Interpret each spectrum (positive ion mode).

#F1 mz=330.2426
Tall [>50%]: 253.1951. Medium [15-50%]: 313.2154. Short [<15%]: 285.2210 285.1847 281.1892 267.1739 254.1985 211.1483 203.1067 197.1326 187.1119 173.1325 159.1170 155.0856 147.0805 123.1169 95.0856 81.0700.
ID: The ion is best explained as C21H32NO2+. RT = 4.6 min.
Fragment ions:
m/z 313.2154 C21H29O2+ loss of NH3
m/z 285.2210 C20H29O+ loss of CH3NO
m/z 285.1847 C19H25O2+ loss of C2H7N
m/z 281.1892 C20H25O+ loss of CH7NO
m/z 253.1951 C19H25+ loss of C2H7NO2
m/z 211.1483 C16H19+ loss of C5H13NO2
m/z 203.1067 C13H15O2+ loss of C8H17N
m/z 197.1326 C15H17+ loss of C6H15NO2
m/z 187.1119 C13H15O+ loss of C8H17NO
m/z 155.0856 C12H11+ loss of C9H21NO2
m/z 147.0805 C10H11O+ loss of C11H21NO
m/z 95.0856 C7H11+
m/z 81.0700 C6H9+

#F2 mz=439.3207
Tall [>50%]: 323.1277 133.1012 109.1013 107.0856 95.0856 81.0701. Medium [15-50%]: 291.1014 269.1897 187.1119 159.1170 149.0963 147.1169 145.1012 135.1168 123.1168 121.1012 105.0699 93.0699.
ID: Ion formula C29H43O3+; adduct and structure open. Confidence 0.99. RT = 4.7 min.
Fragment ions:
m/z 269.1897 C19H25O+ loss of C10H18O2
m/z 187.1119 C13H15O+
m/z 149.0963 C10H13O+
m/z 109.1013 C8H13+
m/z 107.0856 C8H11+
m/z 105.0699 C8H9+
m/z 95.0856 C7H11+
m/z 93.0699 C7H9+
m/z 81.0701 C6H9+

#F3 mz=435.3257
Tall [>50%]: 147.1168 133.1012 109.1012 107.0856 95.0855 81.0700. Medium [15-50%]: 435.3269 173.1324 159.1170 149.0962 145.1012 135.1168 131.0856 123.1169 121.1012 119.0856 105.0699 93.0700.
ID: Ion formula C30H43O2+; adduct and structure open. Confidence 1.00. RT = 4.7 min.
Fragment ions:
m/z 435.3269 precursor
m/z 149.0962 C10H13O+
m/z 119.0856 C9H11+
m/z 109.1012 C8H13+
m/z 107.0856 C8H11+
m/z 105.0699 C8H9+
m/z 95.0855 C7H11+
m/z 93.0700 C7H9+
m/z 81.0700 C6H9+

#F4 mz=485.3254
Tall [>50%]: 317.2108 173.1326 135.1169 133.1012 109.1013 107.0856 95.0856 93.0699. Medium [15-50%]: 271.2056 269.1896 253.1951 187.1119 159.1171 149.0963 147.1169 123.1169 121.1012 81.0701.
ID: Ion formula C30H45O5+; adduct and structure open. Confidence 1.00. RT = 4.7 min.
Fragment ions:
m/z 317.2108 C20H29O3+ loss of C10H16O2
m/z 271.2056 C19H27O+
m/z 269.1896 C19H25O+
m/z 253.1951 C19H25+
m/z 187.1119 C13H15O+
m/z 149.0963 C10H13O+
m/z 109.1013 C8H13+
m/z 107.0856 C8H11+
m/z 95.0856 C7H11+
m/z 93.0699 C7H9+
m/z 81.0701 C6H9+

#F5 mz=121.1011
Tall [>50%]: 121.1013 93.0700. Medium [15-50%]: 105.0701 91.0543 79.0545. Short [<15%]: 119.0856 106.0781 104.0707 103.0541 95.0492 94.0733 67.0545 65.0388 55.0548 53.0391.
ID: Ion formula C9H13+; adduct and structure open. Confidence 1.00. Possibly an in-source product of F2. RT = 4.7 min.
Fragment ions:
m/z 105.0701 C8H9+ loss of CH4
m/z 93.0700 C7H9+ loss of C2H4
m/z 91.0543 C7H7+ loss of C2H6
m/z 79.0545 C6H7+ loss of C3H6
m/z 55.0548 C4H7+ loss of C5H6

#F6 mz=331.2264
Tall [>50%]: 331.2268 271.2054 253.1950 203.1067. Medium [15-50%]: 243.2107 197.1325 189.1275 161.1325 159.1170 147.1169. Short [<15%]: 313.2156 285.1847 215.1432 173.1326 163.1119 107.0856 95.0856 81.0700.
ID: Ion formula C21H31O3+; adduct and structure open. Confidence 1.00. RT = 4.7 min.
Fragment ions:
m/z 331.2268 precursor
m/z 313.2156 C21H29O2+ loss of H2O
m/z 285.1847 C19H25O2+ loss of C2H6O
m/z 271.2054 C19H27O+ loss of C2H4O2
m/z 253.1950 C19H25+ loss of C2H6O3
m/z 243.2107 C18H27+ loss of C3H4O3
m/z 215.1432 C15H19O+ loss of C6H12O2
m/z 203.1067 C13H15O2+ loss of C8H16O
m/z 197.1325 C15H17+ loss of C6H14O3
m/z 189.1275 C13H17O+ loss of C8H14O2
m/z 163.1119 C11H15O+ loss of C10H16O2
m/z 161.1325 C12H17+ loss of C9H14O3
m/z 107.0856 C8H11+
m/z 95.0856 C7H11+
m/z 81.0700 C6H9+

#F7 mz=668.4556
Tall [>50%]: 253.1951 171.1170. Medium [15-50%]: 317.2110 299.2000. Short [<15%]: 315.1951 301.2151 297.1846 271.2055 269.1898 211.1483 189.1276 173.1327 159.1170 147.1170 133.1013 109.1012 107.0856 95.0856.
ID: Ion C40H62NO7+, likely [M+NH4]+ of C40H58O7; structure open. Confidence 0.93. RT = 4.7 min.
Fragment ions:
m/z 317.2110 C20H29O3+
m/z 315.1951 C20H27O3+
m/z 301.2151 C20H29O2+
m/z 299.2000 C20H27O2+
m/z 297.1846 C20H25O2+
m/z 271.2055 C19H27O+
m/z 269.1898 C19H25O+
m/z 253.1951 C19H25+
m/z 211.1483 C16H19+
m/z 189.1276 C13H17O+
m/z 171.1170 C13H15+
m/z 109.1012 C8H13+
m/z 107.0856 C8H11+
m/z 95.0856 C7H11+

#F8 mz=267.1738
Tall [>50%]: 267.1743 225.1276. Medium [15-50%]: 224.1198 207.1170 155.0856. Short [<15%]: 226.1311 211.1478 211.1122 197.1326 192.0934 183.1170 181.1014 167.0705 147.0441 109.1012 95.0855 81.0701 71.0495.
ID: Ion formula C19H23O+; adduct and structure open. Confidence 1.00. RT = 4.7 min.
Fragment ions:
m/z 267.1743 precursor
m/z 225.1276 C16H17O+ loss of C3H6
m/z 224.1198 C16H16O+•
m/z 207.1170 C16H15+ loss of C3H8O
m/z 197.1326 C15H17+ loss of C4H6O
m/z 183.1170 C14H15+ loss of C5H8O
m/z 181.1014 C14H13+ loss of C5H10O
m/z 155.0856 C12H11+ loss of C7H12O
m/z 95.0855 C7H11+ loss of C12H12O
m/z 71.0495 C4H7O+ loss of C15H16

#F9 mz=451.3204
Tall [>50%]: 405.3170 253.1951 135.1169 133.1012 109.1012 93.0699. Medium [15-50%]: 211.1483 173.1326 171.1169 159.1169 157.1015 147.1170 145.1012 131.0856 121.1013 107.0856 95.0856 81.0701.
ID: Level 3: related to the [M+H]+ ion of Betulonic acid, C=C(C)C1CCC2(C(=O)O)CCC3(C)C(CCC4C5(C)CCC(=O)C(C)(C)C5CCC43C)C12, with -H4 (-4.0313 Da). Ion C30H43O3+, neutral C30H42O3. The link is tentative. RT = 4.7 min.
Fragment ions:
m/z 405.3170 C29H41O+ loss of CH2O2
m/z 253.1951 C19H25+ loss of C11H18O3
m/z 211.1483 C16H19+
m/z 171.1169 C13H15+
m/z 157.1015 C12H13+
m/z 109.1012 C8H13+
m/z 107.0856 C8H11+
m/z 95.0856 C7H11+
m/z 93.0699 C7H9+
m/z 81.0701 C6H9+

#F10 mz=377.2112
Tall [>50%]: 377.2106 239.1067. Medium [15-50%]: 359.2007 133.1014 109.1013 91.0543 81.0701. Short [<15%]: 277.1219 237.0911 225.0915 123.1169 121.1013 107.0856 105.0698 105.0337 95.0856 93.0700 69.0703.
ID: Best ion formula, uncertain: C25H29O3+. Confidence 0.81. RT = 4.7 min.
Fragment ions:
m/z 377.2106 precursor
m/z 359.2007 C25H27O2+ loss of H2O
m/z 277.1219 C19H17O2+ loss of C6H12O
m/z 239.1067 C16H15O2+ loss of C9H14O
m/z 237.0911 C16H13O2+ loss of C9H16O
m/z 225.0915 C15H13O2+ loss of C10H16O
m/z 109.1013 C8H13+
m/z 107.0856 C8H11+
m/z 105.0698 C8H9+
m/z 105.0337 C7H5O+
m/z 95.0856 C7H11+
m/z 93.0700 C7H9+
m/z 91.0543 C7H7+
m/z 81.0701 C6H9+
m/z 69.0703 C5H9+

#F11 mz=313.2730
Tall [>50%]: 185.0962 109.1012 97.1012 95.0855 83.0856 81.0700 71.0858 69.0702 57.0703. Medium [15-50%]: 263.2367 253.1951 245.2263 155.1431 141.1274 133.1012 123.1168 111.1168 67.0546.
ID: Ion formula C19H37O3+; adduct and structure open. Confidence 1.00. RT = 4.7 min.
Fragment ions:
m/z 263.2367 C18H31O+ loss of CH6O2
m/z 245.2263 C18H29+ loss of CH8O3
m/z 155.1431 C10H19O+ loss of C9H18O2
m/z 141.1274 C9H17O+ loss of C10H20O2
m/z 111.1168 C8H15+
m/z 109.1012 C8H13+
m/z 97.1012 C7H13+
m/z 95.0855 C7H11+
m/z 83.0856 C6H11+
m/z 81.0700 C6H9+
m/z 71.0858 C5H11+
m/z 69.0702 C5H9+
m/z 67.0546 C5H7+
m/z 57.0703 C4H9+

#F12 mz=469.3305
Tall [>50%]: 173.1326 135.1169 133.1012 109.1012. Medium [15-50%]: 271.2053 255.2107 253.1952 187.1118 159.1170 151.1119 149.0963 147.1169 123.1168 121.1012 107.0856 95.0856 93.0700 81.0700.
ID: Ion C30H45O4+, likely [M+H]+ of C30H44O4; structure open. Confidence 0.77. RT = 4.8 min.
Fragment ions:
m/z 271.2053 C19H27O+ loss of C11H18O3
m/z 255.2107 C19H27+
m/z 253.1952 C19H25+
m/z 187.1118 C13H15O+
m/z 151.1119 C10H15O+
m/z 149.0963 C10H13O+
m/z 109.1012 C8H13+
m/z 107.0856 C8H11+
m/z 95.0856 C7H11+
m/z 93.0700 C7H9+
m/z 81.0700 C6H9+

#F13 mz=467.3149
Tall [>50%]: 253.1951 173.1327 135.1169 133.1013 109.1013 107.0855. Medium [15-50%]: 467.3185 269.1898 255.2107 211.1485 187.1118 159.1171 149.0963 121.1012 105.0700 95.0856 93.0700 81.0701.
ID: Ion formula C30H43O4+; adduct and structure open. Confidence 0.99. RT = 4.8 min.
Fragment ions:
m/z 467.3185 precursor
m/z 269.1898 C19H25O+ loss of C11H18O3
m/z 255.2107 C19H27+
m/z 253.1951 C19H25+
m/z 211.1485 C16H19+
m/z 187.1118 C13H15O+
m/z 149.0963 C10H13O+
m/z 109.1013 C8H13+
m/z 107.0855 C8H11+
m/z 105.0700 C8H9+
m/z 95.0856 C7H11+
m/z 93.0700 C7H9+
m/z 81.0701 C6H9+

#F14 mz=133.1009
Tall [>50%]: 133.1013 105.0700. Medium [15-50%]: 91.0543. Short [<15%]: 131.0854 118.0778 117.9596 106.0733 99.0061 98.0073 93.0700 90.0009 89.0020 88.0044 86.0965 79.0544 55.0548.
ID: Ion formula C10H13+; adduct and structure open. Confidence 1.00. Possibly an in-source product of F9. RT = 4.8 min.
Fragment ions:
m/z 105.0700 C8H9+ loss of C2H4
m/z 93.0700 C7H9+ loss of C3H4
m/z 91.0543 C7H7+ loss of C3H6

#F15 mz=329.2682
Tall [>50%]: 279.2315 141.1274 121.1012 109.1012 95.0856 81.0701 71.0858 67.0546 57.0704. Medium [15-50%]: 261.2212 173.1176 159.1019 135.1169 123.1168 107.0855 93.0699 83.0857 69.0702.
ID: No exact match. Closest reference: 8-hydroxy-8-(3-octyloxiran-2-yl)octanoic acid, CCCCCCCCC1OC1C(O)CCCCCCC(=O)O ([M+H]+ 315.2530), shifted by +14.0157 (+CH2). So [M+H]+ of C19H36O4. The scaffold is a hypothesis. RT = 4.8 min.
Fragment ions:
m/z 279.2315 C18H31O2+ loss of CH6O2
m/z 261.2212 C18H29O+ loss of CH8O3
m/z 159.1019 C8H15O3+ loss of C11H22O
m/z 141.1274 C9H17O+ loss of C10H20O3
m/z 109.1012 C8H13+
m/z 107.0855 C8H11+
m/z 95.0856 C7H11+
m/z 93.0699 C7H9+
m/z 83.0857 C6H11+
m/z 81.0701 C6H9+
m/z 71.0858 C5H11+
m/z 69.0702 C5H9+
m/z 67.0546 C5H7+
m/z 57.0704 C4H9+

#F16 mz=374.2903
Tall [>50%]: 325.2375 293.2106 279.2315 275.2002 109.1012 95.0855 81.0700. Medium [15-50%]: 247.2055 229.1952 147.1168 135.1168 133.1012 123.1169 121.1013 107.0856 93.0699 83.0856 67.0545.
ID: Ion C20H40NO5+, likely [M+NH4]+ of C20H36O5; structure open. Confidence 0.97. RT = 4.8 min.
Fragment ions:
m/z 325.2375 C19H33O4+ loss of CH7NO
m/z 293.2106 C18H29O3+ loss of C2H11NO2
m/z 279.2315 C18H31O2+ loss of C2H9NO3
m/z 275.2002 C18H27O2+ loss of C2H13NO3
m/z 247.2055 C17H27O+ loss of C3H13NO4
m/z 229.1952 C17H25+ loss of C3H15NO5
m/z 109.1012 C8H13+
m/z 107.0856 C8H11+
m/z 95.0855 C7H11+
m/z 93.0699 C7H9+
m/z 83.0856 C6H11+
m/z 81.0700 C6H9+
m/z 67.0545 C5H7+

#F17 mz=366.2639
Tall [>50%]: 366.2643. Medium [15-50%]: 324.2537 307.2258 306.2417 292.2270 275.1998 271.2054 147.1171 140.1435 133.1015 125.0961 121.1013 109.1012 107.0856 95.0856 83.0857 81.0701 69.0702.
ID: Ion formula C21H36NO4+; adduct and structure open. Confidence 0.99. RT = 4.8 min.
Fragment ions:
m/z 366.2643 precursor
m/z 324.2537 C19H34NO3+ loss of C2H2O
m/z 307.2258 C19H31O3+ loss of C2H5NO
m/z 306.2417 C19H32NO2+ loss of C2H4O2
m/z 292.2270 C18H30NO2+ loss of C3H6O2
m/z 275.1998 C18H27O2+ loss of C3H9NO2
m/z 271.2054 C19H27O+ loss of C2H9NO3
m/z 140.1435 C9H18N+
m/z 125.0961 C8H13O+
m/z 109.1012 C8H13+
m/z 107.0856 C8H11+
m/z 95.0856 C7H11+
m/z 83.0857 C6H11+
m/z 81.0701 C6H9+
m/z 69.0702 C5H9+

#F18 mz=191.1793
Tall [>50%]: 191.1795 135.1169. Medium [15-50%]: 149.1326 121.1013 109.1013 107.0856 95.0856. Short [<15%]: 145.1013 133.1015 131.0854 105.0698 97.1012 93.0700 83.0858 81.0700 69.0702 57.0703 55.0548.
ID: Ion formula C14H23+; adduct and structure open. Confidence 1.00. RT = 4.8 min.
Fragment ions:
m/z 191.1795 precursor
m/z 149.1326 C11H17+ loss of C3H6
m/z 109.1013 C8H13+ loss of C6H10
m/z 107.0856 C8H11+ loss of C6H12
m/z 105.0698 C8H9+ loss of C6H14
m/z 97.1012 C7H13+ loss of C7H10
m/z 95.0856 C7H11+ loss of C7H12
m/z 93.0700 C7H9+ loss of C7H14
m/z 83.0858 C6H11+ loss of C8H12
m/z 81.0700 C6H9+ loss of C8H14
m/z 69.0702 C5H9+ loss of C9H14
m/z 57.0703 C4H9+ loss of C10H14
m/z 55.0548 C4H7+ loss of C10H16

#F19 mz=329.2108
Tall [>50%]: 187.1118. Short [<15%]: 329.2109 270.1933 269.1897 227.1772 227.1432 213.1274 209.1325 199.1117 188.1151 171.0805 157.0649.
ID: Ion formula C21H29O3+; adduct and structure open. Confidence 1.00. RT = 4.8 min.
Fragment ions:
m/z 329.2109 precursor
m/z 269.1897 C19H25O+ loss of C2H4O2
m/z 227.1432 C16H19O+ loss of C5H10O2
m/z 213.1274 C15H17O+ loss of C6H12O2
m/z 199.1117 C14H15O+ loss of C7H14O2
m/z 187.1118 C13H15O+ loss of C8H14O2
m/z 171.0805 C12H11O+ loss of C9H18O2

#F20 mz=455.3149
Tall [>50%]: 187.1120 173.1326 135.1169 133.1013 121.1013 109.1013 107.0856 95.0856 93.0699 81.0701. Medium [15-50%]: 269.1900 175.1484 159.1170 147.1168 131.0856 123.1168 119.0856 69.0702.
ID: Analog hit: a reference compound | COC(=O)C1(C)CCC2(C)CCC3(C)C(=C2C1)CC(=O)C1C2(C)CCC(O)C(C)(C)C2CCC13C | [M+H]+ | delta -30.0470 | -C2H6. Formula C29H42O4, [M+H]+. Treat the relationship as a lead only. RT = 4.9 min.
Fragment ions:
m/z 187.1120 C13H15O+
m/z 175.1484 C13H19+
m/z 119.0856 C9H11+
m/z 109.1013 C8H13+
m/z 107.0856 C8H11+
m/z 95.0856 C7H11+
m/z 93.0699 C7H9+
m/z 81.0701 C6H9+
m/z 69.0702 C5H9+

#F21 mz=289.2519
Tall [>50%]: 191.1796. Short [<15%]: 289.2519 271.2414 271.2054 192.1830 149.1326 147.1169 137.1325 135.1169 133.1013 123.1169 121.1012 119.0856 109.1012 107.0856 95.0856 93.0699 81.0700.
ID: Ion formula C20H33O+; adduct and structure open. Confidence 1.00. RT = 4.9 min.
Fragment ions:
m/z 289.2519 precursor
m/z 191.1796 C14H23+ loss of C6H10O
m/z 149.1326 C11H17+ loss of C9H16O
m/z 109.1012 C8H13+ loss of C12H20O
m/z 107.0856 C8H11+ loss of C12H22O
m/z 95.0856 C7H11+ loss of C13H22O
m/z 81.0700 C6H9+

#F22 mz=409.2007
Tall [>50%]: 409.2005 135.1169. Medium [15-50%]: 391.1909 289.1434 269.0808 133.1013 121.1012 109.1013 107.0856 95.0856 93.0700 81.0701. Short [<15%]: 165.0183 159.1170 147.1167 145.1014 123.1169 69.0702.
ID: Best ion formula, uncertain: C25H29O5+. Confidence 0.83. RT = 4.9 min.
Fragment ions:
m/z 409.2005 precursor
m/z 391.1909 C25H27O4+ loss of H2O
m/z 289.1434 C17H21O4+ loss of C8H8O
m/z 269.0808 C16H13O4+ loss of C9H16O
m/z 165.0183 C8H5O4+
m/z 109.1013 C8H13+
m/z 107.0856 C8H11+
m/z 95.0856 C7H11+
m/z 93.0700 C7H9+
m/z 81.0701 C6H9+
m/z 69.0702 C5H9+

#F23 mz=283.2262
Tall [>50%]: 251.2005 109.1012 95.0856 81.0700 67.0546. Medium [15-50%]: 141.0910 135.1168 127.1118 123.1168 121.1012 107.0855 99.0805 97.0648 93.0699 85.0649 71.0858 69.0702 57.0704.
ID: Ion formula C17H31O3+; adduct and structure open. Confidence 0.98. RT = 4.9 min.
Fragment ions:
m/z 251.2005 C16H27O2+ loss of CH4O
m/z 141.0910 C8H13O2+ loss of C9H18O
m/z 127.1118 C8H15O+ loss of C9H16O2
m/z 109.1012 C8H13+ loss of C9H18O3
m/z 107.0855 C8H11+ loss of C9H20O3
m/z 99.0805 C6H11O+ loss of C11H20O2
m/z 97.0648 C6H9O+ loss of C11H22O2
m/z 95.0856 C7H11+ loss of C10H20O3
m/z 93.0699 C7H9+ loss of C10H22O3
m/z 85.0649 C5H9O+ loss of C12H22O2
m/z 81.0700 C6H9+
m/z 71.0858 C5H11+
m/z 69.0702 C5H9+
m/z 67.0546 C5H7+
m/z 57.0704 C4H9+

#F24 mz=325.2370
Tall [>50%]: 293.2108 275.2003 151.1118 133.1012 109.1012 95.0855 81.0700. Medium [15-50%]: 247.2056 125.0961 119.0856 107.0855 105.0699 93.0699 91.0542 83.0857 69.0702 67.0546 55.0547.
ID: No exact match. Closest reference: FA 18:2;O3 ([M+H-H2O]+ 311.2217), shifted by +14.0157 (+CH2). That gives C19H33O4+. The scaffold is a hypothesis. RT = 4.9 min.
Fragment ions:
m/z 293.2108 C18H29O3+ loss of CH4O
m/z 275.2003 C18H27O2+ loss of CH6O2
m/z 151.1118 C10H15O+ loss of C9H18O3
m/z 125.0961 C8H13O+
m/z 119.0856 C9H11+
m/z 109.1012 C8H13+
m/z 107.0855 C8H11+
m/z 105.0699 C8H9+
m/z 95.0855 C7H11+
m/z 93.0699 C7H9+
m/z 91.0542 C7H7+
m/z 83.0857 C6H11+
m/z 81.0700 C6H9+
m/z 69.0702 C5H9+
m/z 67.0546 C5H7+
m/z 55.0547 C4H7+

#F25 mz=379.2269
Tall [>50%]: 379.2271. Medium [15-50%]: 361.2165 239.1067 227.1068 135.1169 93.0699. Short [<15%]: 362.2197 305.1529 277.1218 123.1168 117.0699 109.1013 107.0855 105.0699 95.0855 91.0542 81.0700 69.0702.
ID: Best ion formula, uncertain: C25H31O3+. Confidence 0.85. RT = 4.9 min.
Candidates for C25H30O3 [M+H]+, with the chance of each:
0.06 CC(C=CC1=C(C)CCCC1(C)C)=CC=CC(C)=CC1=C(O)C(=O)C=CC1=O
0.05 CC(C=CC1=C(C)CCCC1(C)C)=CC=CC(C)=CC1=CC(=O)C=C(O)C1=O
0.89 something else
Fragment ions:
m/z 379.2271 precursor
m/z 361.2165 C25H29O2+ loss of H2O
m/z 305.1529 C21H21O2+ loss of C4H10O
m/z 277.1218 C19H17O2+ loss of C6H14O
m/z 239.1067 C16H15O2+ loss of C9H16O
m/z 227.1068 C15H15O2+ loss of C10H16O
m/z 117.0699 C9H9+
m/z 109.1013 C8H13+
m/z 107.0855 C8H11+
m/z 105.0699 C8H9+
m/z 95.0855 C7H11+
m/z 93.0699 C7H9+
m/z 91.0542 C7H7+
m/z 81.0700 C6H9+
m/z 69.0702 C5H9+

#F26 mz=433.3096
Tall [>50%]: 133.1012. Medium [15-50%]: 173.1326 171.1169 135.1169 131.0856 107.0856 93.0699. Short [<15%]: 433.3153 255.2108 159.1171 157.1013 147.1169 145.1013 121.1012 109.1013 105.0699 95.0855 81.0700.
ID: Ion formula C30H41O2+; adduct and structure open. Confidence 1.00. RT = 4.9 min.
Fragment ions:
m/z 433.3153 precursor
m/z 255.2108 C19H27+ loss of C11H14O2
m/z 171.1169 C13H15+
m/z 157.1013 C12H13+
m/z 109.1013 C8H13+
m/z 107.0856 C8H11+
m/z 105.0699 C8H9+
m/z 95.0855 C7H11+
m/z 93.0699 C7H9+
m/z 81.0700 C6H9+

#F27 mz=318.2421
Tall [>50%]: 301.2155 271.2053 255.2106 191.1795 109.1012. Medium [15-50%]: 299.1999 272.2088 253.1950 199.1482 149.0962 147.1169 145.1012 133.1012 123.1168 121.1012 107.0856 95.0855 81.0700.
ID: Ion C20H32NO2+, likely [M+NH4]+ of C20H28O2; structure open. Confidence 0.93. RT = 4.9 min.
Fragment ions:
m/z 301.2155 C20H29O2+ loss of NH3
m/z 271.2053 C19H27O+ loss of CH5NO
m/z 255.2106 C19H27+ loss of CH5NO2
m/z 253.1950 C19H25+ loss of CH7NO2
m/z 199.1482 C15H19+ loss of C5H13NO2
m/z 191.1795 C14H23+ loss of C6H9NO2
m/z 149.0962 C10H13O+ loss of C10H19NO
m/z 109.1012 C8H13+
m/z 107.0856 C8H11+
m/z 95.0855 C7H11+
m/z 81.0700 C6H9+

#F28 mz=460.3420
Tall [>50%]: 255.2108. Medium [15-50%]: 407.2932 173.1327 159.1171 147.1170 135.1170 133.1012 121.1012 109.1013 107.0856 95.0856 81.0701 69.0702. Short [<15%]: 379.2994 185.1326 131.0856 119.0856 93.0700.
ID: Ion formula C28H46NO4+; adduct and structure open. Likely class: Steroids and steroid derivatives. Confidence 0.99. RT = 5.0 min.
Fragment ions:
m/z 407.2932 C28H39O2+ loss of 2 H2O + NH3
m/z 379.2994 C27H39O+ loss of CH7NO3
m/z 255.2108 C19H27+
m/z 185.1326 C14H17+
m/z 119.0856 C9H11+
m/z 109.1013 C8H13+
m/z 107.0856 C8H11+
m/z 95.0856 C7H11+
m/z 93.0700 C7H9+
m/z 81.0701 C6H9+
m/z 69.0702 C5H9+

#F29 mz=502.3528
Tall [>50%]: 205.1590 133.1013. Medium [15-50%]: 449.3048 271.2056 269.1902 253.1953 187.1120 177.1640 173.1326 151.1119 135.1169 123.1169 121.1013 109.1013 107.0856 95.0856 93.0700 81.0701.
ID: Ion C30H48NO5+, likely [M+NH4]+ of C30H44O5; structure open. Confidence 0.94. RT = 5.0 min.
Fragment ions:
m/z 449.3048 C30H41O3+ loss of 2 H2O + NH3
m/z 271.2056 C19H27O+
m/z 269.1902 C19H25O+
m/z 253.1953 C19H25+
m/z 205.1590 C14H21O+
m/z 187.1120 C13H15O+
m/z 177.1640 C13H21+
m/z 151.1119 C10H15O+
m/z 109.1013 C8H13+
m/z 107.0856 C8H11+
m/z 95.0856 C7H11+
m/z 93.0700 C7H9+
m/z 81.0701 C6H9+

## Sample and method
Source given for the study: environmental samples
Acquired on: Q Exactive
Preparation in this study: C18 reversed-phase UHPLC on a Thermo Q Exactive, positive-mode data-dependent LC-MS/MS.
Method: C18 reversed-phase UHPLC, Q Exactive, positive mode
Study: EMP 500 Metabolomics
